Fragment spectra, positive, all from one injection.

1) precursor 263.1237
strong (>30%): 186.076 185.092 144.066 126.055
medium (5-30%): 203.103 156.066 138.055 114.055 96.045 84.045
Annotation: C10H19N2O6+; most likely C10H18N2O6 as [M+H]+. No structure assigned. Retention 2.9 min.
Peak formulas, by exact mass: 84.045 C4H6NO+ | 96.045 C5H6NO+ | 114.055 C5H8NO2+ | 126.055 C6H8NO2+ | 138.055 C7H8NO2+ | 144.066 C6H10NO3+ | 156.066 C7H10NO3+ | 185.092 C8H13N2O3+ | 186.076 C8H12NO4+ | 203.103 C8H15N2O4+

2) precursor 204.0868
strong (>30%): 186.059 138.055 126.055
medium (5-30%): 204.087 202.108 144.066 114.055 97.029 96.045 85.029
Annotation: Ion formula C8H14NO5+; adduct and structure open. Retention 2.9 min.
Peak formulas, by exact mass: 85.029 C4H5O2+ | 96.045 C5H6NO+ | 97.029 C5H5O2+ | 114.055 C5H8NO2+ | 126.055 C6H8NO2+ | 138.055 C7H8NO2+ | 144.066 C6H10NO3+ | 204.087 C8H14NO5+ precursor

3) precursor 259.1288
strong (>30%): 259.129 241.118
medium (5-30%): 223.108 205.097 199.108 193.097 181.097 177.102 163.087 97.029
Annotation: Ion formula C11H19N2O5+; adduct and structure open. Retention 3.0 min.
Peak formulas, by exact mass: 97.029 C5H5O2+ | 163.087 C9H11N2O+ | 177.102 C10H13N2O+ | 181.097 C9H13N2O2+ | 193.097 C10H13N2O2+ | 199.108 C9H15N2O3+ | 205.097 C11H13N2O2+ | 223.108 C11H15N2O3+ | 241.118 C11H17N2O4+ | 259.129 C11H19N2O5+ precursor

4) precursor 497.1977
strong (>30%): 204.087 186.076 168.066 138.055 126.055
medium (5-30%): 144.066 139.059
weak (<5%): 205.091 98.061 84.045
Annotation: [M+H]+, C19H32N2O13, CC(=O)NC1C(OC2C(CO)OC(O)C(NC(C)=O)C2OC(C)C(=O)O)OC(CO)C(O)C1O, (NAG)(NAM)-None [level 2]. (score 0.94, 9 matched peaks). Retention 3.0 min.
Peak formulas, by exact mass: 84.045 C4H6NO+ | 98.061 C5H8NO+ | 126.055 C6H8NO2+ | 138.055 C7H8NO2+ | 144.066 C6H10NO3+ | 168.066 C8H10NO3+ | 186.076 C8H12NO4+ | 204.087 C8H14NO5+ HexNAc oxonium

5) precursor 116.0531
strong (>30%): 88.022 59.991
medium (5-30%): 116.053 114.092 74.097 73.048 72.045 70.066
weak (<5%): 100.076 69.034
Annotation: C5H10NS+; most likely C5H9NS as [M+H]+. No structure assigned. Retention 3.0 min.
Chance of each structure for C5H9NS [M+H]+: Butyl isothiocyanate, CCCCN=C=S, p=29% | butyl thiocyanate, CCCCSC#N, p=7% | 2-isothiocyanatobutane, CCC(C)N=C=S, p=5% | other, p=59%
Peak formulas, by exact mass: 59.991 CH2NS+ | 70.066 C4H8N+ | 88.022 C3H6NS+ | 116.053 C5H10NS+ precursor

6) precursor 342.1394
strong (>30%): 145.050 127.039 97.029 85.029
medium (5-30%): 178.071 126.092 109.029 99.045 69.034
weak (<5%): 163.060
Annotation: Ion formula C12H24NO10+; adduct and structure open. Retention 3.1 min.
Peak formulas, by exact mass: 69.034 C4H5O+ | 85.029 C4H5O2+ | 97.029 C5H5O2+ | 99.045 C5H7O2+ | 109.029 C6H5O2+ | 127.039 C6H7O3+ | 145.050 C6H9O4+ | 163.060 C6H11O5+ | 178.071 C6H12NO5+

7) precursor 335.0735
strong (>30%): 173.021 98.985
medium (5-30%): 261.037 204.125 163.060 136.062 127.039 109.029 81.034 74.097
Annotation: C9H20O11P+; most likely C9H19O11P as [M+H]+. No structure assigned. Retention 3.1 min.
Chance of each structure for C9H19O11P [M+H]+: Glycerylphosphoinositol, O=P(O)(OCC(O)CO)OC1C(O)C(O)C(O)C(O)C1O, p=22% | O=P(O)(OCC(O)CO)OC1OC(CO)C(O)C(O)C1O, p=4% | O=P(O)(OC(CO)CO)OC1C(O)C(O)C(O)C(O)C1O (in silico), p=3% | other, p=71%
Peak formulas, by exact mass: 81.034 C5H5O+ | 98.985 H4O4P+ | 109.029 C6H5O2+ | 127.039 C6H7O3+ | 163.060 C6H11O5+ | 173.021 C3H10O6P+ | 261.037 C6H14O9P+

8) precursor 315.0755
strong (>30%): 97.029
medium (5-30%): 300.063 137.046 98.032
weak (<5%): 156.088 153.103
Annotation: Ion formula C11H15N4O5S+; adduct and structure open. Retention 3.1 min.
Peak formulas, by exact mass: 97.029 C5H5O2+ | 137.046 C5H5N4O+

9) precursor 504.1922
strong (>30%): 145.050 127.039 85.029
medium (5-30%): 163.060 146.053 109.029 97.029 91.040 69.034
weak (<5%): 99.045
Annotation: C18H34NO15+; most likely C18H30O15 as [M+NH4]+. No structure assigned. Class: Organooxygen compounds. Retention 3.1 min.
Peak formulas, by exact mass: 69.034 C4H5O+ | 85.029 C4H5O2+ | 91.040 C3H7O3+ | 97.029 C5H5O2+ | 109.029 C6H5O2+ | 127.039 C6H7O3+ | 145.050 C6H9O4+ | 163.060 C6H11O5+

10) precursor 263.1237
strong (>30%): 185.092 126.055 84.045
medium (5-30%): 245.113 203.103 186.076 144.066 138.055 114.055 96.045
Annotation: C10H19N2O6+; most likely C10H18N2O6 as [M+H]+. No structure assigned. Retention 3.1 min.
Peak formulas, by exact mass: 84.045 C4H6NO+ | 96.045 C5H6NO+ | 114.055 C5H8NO2+ | 126.055 C6H8NO2+ | 138.055 C7H8NO2+ | 144.066 C6H10NO3+ | 185.092 C8H13N2O3+ | 186.076 C8H12NO4+ | 203.103 C8H15N2O4+ | 245.113 C10H17N2O5+

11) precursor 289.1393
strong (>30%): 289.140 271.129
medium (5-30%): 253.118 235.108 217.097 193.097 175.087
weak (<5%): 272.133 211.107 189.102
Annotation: C12H21N2O6+; most likely C12H20N2O6 as [M+H]+. No structure assigned. Retention 3.1 min.
Chance of each structure for C12H20N2O6 [M+H]+: 4-[6-(2,3,4-trihydroxybutyl)pyrazin-2-yl]butane-1,2,3-triol, OCC(O)C(O)Cc1cncc(CC(O)C(O)CO)n1, p=13% | 1-[5-(3,4-dihydroxybutyl)pyrazin-2-yl]butane-1,2,3,4-tetrol, OCC(O)CCc1cnc(C(O)C(O)C(O)CO)cn1, p=9% | 4-[5-(2,3,4-trihydroxybutyl)pyrazin-2-yl]butane-1,2,3-triol, OCC(O)C(O)Cc1cnc(CC(O)C(O)CO)cn1 (in silico), p=6% | 1-[5-(4,4-dihydroxybutyl)pyrazin-2-yl]butane-1,2,3,4-tetrol, OCC(O)C(O)C(O)c1cnc(CCCC(O)O)cn1, p=3% | other, p=69%
Peak formulas, by exact mass: 175.087 C10H11N2O+ | 189.102 C11H13N2O+ | 193.097 C10H13N2O2+ | 211.107 C10H15N2O3+ | 217.097 C12H13N2O2+ | 235.108 C12H15N2O3+ | 253.118 C12H17N2O4+ | 271.129 C12H19N2O5+ | 289.140 C12H21N2O6+ precursor

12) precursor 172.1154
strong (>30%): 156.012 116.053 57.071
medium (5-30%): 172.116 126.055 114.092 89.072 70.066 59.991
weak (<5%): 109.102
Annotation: C9H18NS+; most likely C9H17NS as [M+H]+. No structure assigned. Retention 3.2 min.
Chance of each structure for C9H17NS [M+H]+: CC(C)CCCCCN=C=S (in silico), p=15% | 1-isothiocyanato-2,4,4-trimethylpentane, CC(CN=C=S)CC(C)(C)C, p=9% | 2-isothiocyanato-2,4,4-trimethylpentane, CC(C)(C)CC(C)(C)N=C=S, p=7% | other, p=69%
Peak formulas, by exact mass: 57.071 C4H9+ | 59.991 CH2NS+ | 70.066 C4H8N+ | 109.102 C8H13+ | 116.053 C5H10NS+ | 172.116 C9H18NS+ precursor

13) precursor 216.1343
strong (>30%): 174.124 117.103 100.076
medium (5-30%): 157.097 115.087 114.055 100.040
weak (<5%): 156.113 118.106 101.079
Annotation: Ion formula C9H18N3O3+; adduct and structure open. Retention 3.2 min.
Peak formulas, by exact mass: 100.040 C4H6NO2+ | 100.076 C5H10NO+ | 114.055 C5H8NO2+ | 115.087 C5H11N2O+ | 117.103 C5H13N2O+ | 156.113 C7H14N3O+ | 157.097 C7H13N2O2+ | 174.124 C7H16N3O2+

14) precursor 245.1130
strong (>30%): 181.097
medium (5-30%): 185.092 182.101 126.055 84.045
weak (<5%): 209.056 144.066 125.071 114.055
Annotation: Best ion formula, uncertain: C10H17N2O5+. Retention 3.2 min.
Peak formulas, by exact mass: 84.045 C4H6NO+ | 126.055 C6H8NO2+ | 144.066 C6H10NO3+ | 181.097 C9H13N2O2+ | 185.092 C8H13N2O3+

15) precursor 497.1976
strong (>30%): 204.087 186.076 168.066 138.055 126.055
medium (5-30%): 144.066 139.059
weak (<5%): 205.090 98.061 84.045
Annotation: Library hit: (NAG)(NAM)-None; C19H32N2O13; [M+H]+; CC(=O)NC1C(OC2C(CO)OC(O)C(NC(C)=O)C2OC(C)C(=O)O)OC(CO)C(O)C1O. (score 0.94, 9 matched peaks). Retention 3.2 min.
Peak formulas, by exact mass: 84.045 C4H6NO+ | 98.061 C5H8NO+ | 126.055 C6H8NO2+ | 138.055 C7H8NO2+ | 144.066 C6H10NO3+ | 168.066 C8H10NO3+ | 186.076 C8H12NO4+ | 204.087 C8H14NO5+ HexNAc oxonium

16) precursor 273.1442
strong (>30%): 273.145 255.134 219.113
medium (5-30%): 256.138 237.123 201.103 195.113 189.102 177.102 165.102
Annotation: C12H21N2O5+; most likely C12H20N2O5 as [M+H]+. No structure assigned. Retention 3.2 min.
Peak formulas, by exact mass: 165.102 C9H13N2O+ | 177.102 C10H13N2O+ | 189.102 C11H13N2O+ | 195.113 C10H15N2O2+ | 201.103 C12H13N2O+ | 219.113 C12H15N2O2+ | 237.123 C12H17N2O3+ | 255.134 C12H19N2O4+ | 273.145 C12H21N2O5+ precursor

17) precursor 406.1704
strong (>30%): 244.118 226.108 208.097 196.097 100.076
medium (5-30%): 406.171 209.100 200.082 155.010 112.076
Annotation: Ion formula C17H28NO10+; adduct and structure open. Retention 3.2 min.
Peak formulas, by exact mass: 100.076 C5H10NO+ | 112.076 C6H10NO+ | 196.097 C10H14NO3+ | 208.097 C11H14NO3+ | 226.108 C11H16NO4+ | 244.118 C11H18NO5+ | 406.171 C17H28NO10+ precursor

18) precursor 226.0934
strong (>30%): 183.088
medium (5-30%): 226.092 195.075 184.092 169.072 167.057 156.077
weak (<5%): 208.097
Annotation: C8H12N5O3+; most likely C8H11N5O3 as [M+H]+. No structure assigned. Retention 3.2 min.
Peak formulas, by exact mass: 156.077 C6H10N3O2+ | 167.057 C6H7N4O2+ | 169.072 C6H9N4O2+ | 183.088 C7H11N4O2+ | 226.092 C8H12N5O3+ precursor

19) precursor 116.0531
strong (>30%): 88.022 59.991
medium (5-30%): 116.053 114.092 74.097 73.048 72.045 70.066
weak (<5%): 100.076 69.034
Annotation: C5H10NS+; most likely C5H9NS as [M+H]+. No structure assigned. Retention 3.3 min.
Chance of each structure for C5H9NS [M+H]+: Butyl isothiocyanate, CCCCN=C=S, p=29% | butyl thiocyanate, CCCCSC#N, p=7% | 2-isothiocyanatobutane, CCC(C)N=C=S, p=5% | other, p=59%
Peak formulas, by exact mass: 59.991 CH2NS+ | 70.066 C4H8N+ | 88.022 C3H6NS+ | 116.053 C5H10NS+ precursor

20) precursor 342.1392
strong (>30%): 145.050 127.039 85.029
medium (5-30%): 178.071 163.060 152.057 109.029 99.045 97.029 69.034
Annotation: C12H24NO10+; most likely C12H20O10 as [M+NH4]+. No structure assigned. Retention 3.3 min.
Chance of each structure for C12H20O10 [M+NH4]+: bis-fructose 2',1:2,1'-dianhydride, OCC1OC2(COC3(CO2)OC(CO)C(O)C3O)C(O)C1O, p=11% | OCC1OC(O)C(O)C(O)C1OC1OC2COC(C2O)C1O, p=10% | OCC1OC2OCC3(OCC(O)C(O)C3O)OC2C(O)C1O, p=10% | OCC1OC2OC3C(OC(CO)C(O)C3O)OC2C(O)C1O, p=10% | OCC1OC2OCC3(OC(CO)C(O)C3O)OC2C(O)C1O, p=9% | other, p=50%
Peak formulas, by exact mass: 69.034 C4H5O+ | 85.029 C4H5O2+ | 97.029 C5H5O2+ | 99.045 C5H7O2+ | 109.029 C6H5O2+ | 127.039 C6H7O3+ | 145.050 C6H9O4+ | 163.060 C6H11O5+ | 178.071 C6H12NO5+

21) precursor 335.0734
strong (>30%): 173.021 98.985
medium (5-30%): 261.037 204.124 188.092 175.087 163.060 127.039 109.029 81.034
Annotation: C9H20O11P+; most likely C9H19O11P as [M+H]+. No structure assigned. Retention 3.3 min.
Chance of each structure for C9H19O11P [M+H]+: Glycerylphosphoinositol, O=P(O)(OCC(O)CO)OC1C(O)C(O)C(O)C(O)C1O, p=21% | O=P(O)(OCC(O)CO)OC1OC(CO)C(O)C(O)C1O, p=4% | O=P(O)(OC(CO)CO)OC1C(O)C(O)C(O)C(O)C1O (in silico), p=3% | other, p=72%
Peak formulas, by exact mass: 81.034 C5H5O+ | 98.985 H4O4P+ | 109.029 C6H5O2+ | 127.039 C6H7O3+ | 163.060 C6H11O5+ | 173.021 C3H10O6P+ | 261.037 C6H14O9P+

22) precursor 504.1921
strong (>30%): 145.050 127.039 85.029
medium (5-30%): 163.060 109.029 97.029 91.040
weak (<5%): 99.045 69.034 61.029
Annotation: C18H34NO15+; most likely C18H30O15 as [M+NH4]+. No structure assigned. Retention 3.3 min.
Peak formulas, by exact mass: 61.029 C2H5O2+ | 69.034 C4H5O+ | 85.029 C4H5O2+ | 91.040 C3H7O3+ | 97.029 C5H5O2+ | 99.045 C5H7O2+ | 109.029 C6H5O2+ | 127.039 C6H7O3+ | 145.050 C6H9O4+ | 163.060 C6H11O5+

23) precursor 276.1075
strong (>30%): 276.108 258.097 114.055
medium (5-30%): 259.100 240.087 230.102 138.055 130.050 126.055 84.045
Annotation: C11H18NO7+; most likely C11H17NO7 as [M+H]+. No structure assigned. Retention 3.3 min.
Peak formulas, by exact mass: 84.045 C4H6NO+ | 114.055 C5H8NO2+ | 126.055 C6H8NO2+ | 130.050 C5H8NO3+ | 138.055 C7H8NO2+ | 230.102 C10H16NO5+ | 240.087 C11H14NO5+ | 258.097 C11H16NO6+ | 276.108 C11H18NO7+ precursor

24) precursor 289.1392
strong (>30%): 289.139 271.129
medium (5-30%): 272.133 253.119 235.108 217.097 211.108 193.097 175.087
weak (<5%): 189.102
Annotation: C12H21N2O6+; most likely C12H20N2O6 as [M+H]+. No structure assigned. Retention 3.3 min.
Chance of each structure for C12H20N2O6 [M+H]+: 4-[6-(2,3,4-trihydroxybutyl)pyrazin-2-yl]butane-1,2,3-triol, OCC(O)C(O)Cc1cncc(CC(O)C(O)CO)n1, p=13% | 1-[5-(3,4-dihydroxybutyl)pyrazin-2-yl]butane-1,2,3,4-tetrol, OCC(O)CCc1cnc(C(O)C(O)C(O)CO)cn1, p=9% | 4-[5-(2,3,4-trihydroxybutyl)pyrazin-2-yl]butane-1,2,3-triol, OCC(O)C(O)Cc1cnc(CC(O)C(O)CO)cn1 (in silico), p=6% | 1-[5-(4,4-dihydroxybutyl)pyrazin-2-yl]butane-1,2,3,4-tetrol, OCC(O)C(O)C(O)c1cnc(CCCC(O)O)cn1, p=3% | other, p=69%
Peak formulas, by exact mass: 175.087 C10H11N2O+ | 189.102 C11H13N2O+ | 193.097 C10H13N2O2+ | 211.108 C10H15N2O3+ | 217.097 C12H13N2O2+ | 235.108 C12H15N2O3+ | 253.119 C12H17N2O4+ | 271.129 C12H19N2O5+ | 289.139 C12H21N2O6+ precursor

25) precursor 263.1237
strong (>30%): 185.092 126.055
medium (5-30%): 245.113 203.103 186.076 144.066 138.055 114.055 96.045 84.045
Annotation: C10H19N2O6+; most likely C10H18N2O6 as [M+H]+. No structure assigned. Retention 3.3 min.
Peak formulas, by exact mass: 84.045 C4H6NO+ | 96.045 C5H6NO+ | 114.055 C5H8NO2+ | 126.055 C6H8NO2+ | 138.055 C7H8NO2+ | 144.066 C6H10NO3+ | 185.092 C8H13N2O3+ | 186.076 C8H12NO4+ | 203.103 C8H15N2O4+ | 245.113 C10H17N2O5+

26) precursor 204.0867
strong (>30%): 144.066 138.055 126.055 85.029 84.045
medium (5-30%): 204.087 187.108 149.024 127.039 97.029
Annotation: Ion formula C8H14NO5+; adduct and structure open. Class: Organooxygen compounds. Retention 3.3 min.
Peak formulas, by exact mass: 84.045 C4H6NO+ | 85.029 C4H5O2+ | 97.029 C5H5O2+ | 126.055 C6H8NO2+ | 127.039 C6H7O3+ | 138.055 C7H8NO2+ | 144.066 C6H10NO3+ | 204.087 C8H14NO5+ precursor

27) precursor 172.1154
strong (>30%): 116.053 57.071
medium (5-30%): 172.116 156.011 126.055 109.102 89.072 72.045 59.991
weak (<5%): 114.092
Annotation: C9H18NS+; most likely C9H17NS as [M+H]+. No structure assigned. Retention 3.4 min.
Chance of each structure for C9H17NS [M+H]+: CC(C)CCCCCN=C=S (in silico), p=15% | 1-isothiocyanato-2,4,4-trimethylpentane, CC(CN=C=S)CC(C)(C)C, p=9% | 2-isothiocyanato-2,4,4-trimethylpentane, CC(C)(C)CC(C)(C)N=C=S, p=7% | other, p=69%
Peak formulas, by exact mass: 57.071 C4H9+ | 59.991 CH2NS+ | 109.102 C8H13+ | 116.053 C5H10NS+ | 172.116 C9H18NS+ precursor

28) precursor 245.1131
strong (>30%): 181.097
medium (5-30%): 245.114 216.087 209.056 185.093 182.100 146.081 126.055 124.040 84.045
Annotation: Best ion formula, uncertain: C10H17N2O5+. Retention 3.4 min.
Peak formulas, by exact mass: 84.045 C4H6NO+ | 124.040 C6H6NO2+ | 126.055 C6H8NO2+ | 146.081 C6H12NO3+ | 181.097 C9H13N2O2+ | 185.093 C8H13N2O3+ | 216.087 C9H14NO5+ | 245.114 C10H17N2O5+ precursor

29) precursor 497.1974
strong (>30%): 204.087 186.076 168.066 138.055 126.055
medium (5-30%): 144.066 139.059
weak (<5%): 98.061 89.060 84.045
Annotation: Level 2: (NAG)(NAM)-None | C19H32N2O13 | [M+H]+ | O=C(C)NC1C(OC2C(CO)OC(O)C(NC(C)=O)C2OC(C)C(=O)O)OC(CO)C(O)C1O. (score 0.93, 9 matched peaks). Retention 3.4 min.
Peak formulas, by exact mass: 84.045 C4H6NO+ | 98.061 C5H8NO+ | 126.055 C6H8NO2+ | 138.055 C7H8NO2+ | 144.066 C6H10NO3+ | 168.066 C8H10NO3+ | 186.076 C8H12NO4+ | 204.087 C8H14NO5+ HexNAc oxonium

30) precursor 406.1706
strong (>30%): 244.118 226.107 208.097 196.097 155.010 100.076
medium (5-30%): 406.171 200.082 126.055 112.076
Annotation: Ion formula C17H28NO10+; adduct and structure open. Retention 3.4 min.
Peak formulas, by exact mass: 100.076 C5H10NO+ | 112.076 C6H10NO+ | 126.055 C6H8NO2+ | 196.097 C10H14NO3+ | 208.097 C11H14NO3+ | 226.107 C11H16NO4+ | 244.118 C11H18NO5+ | 406.171 C17H28NO10+ precursor

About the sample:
Source: Streptomyces nojiriensis
Acquired on: Q Exactive HF
Study design: Culture extracts of Streptomyces nojiriensis JCM 3382 were profiled by LC-MS/MS and GNPS molecular networking to detect secondary metabolites such as nojirimycin, tambromycins, setomimycin and linearmycins. The three runs are replicate extracts of one strain with no comparison groups.
Sample: genome: CP071139; genotype: wild type; material: culture extract; strain: JCM 3382
Study: LC-MS/MS analaysis of Streptomyces nojiriensis JCM 3382 for secondary metabolite screening
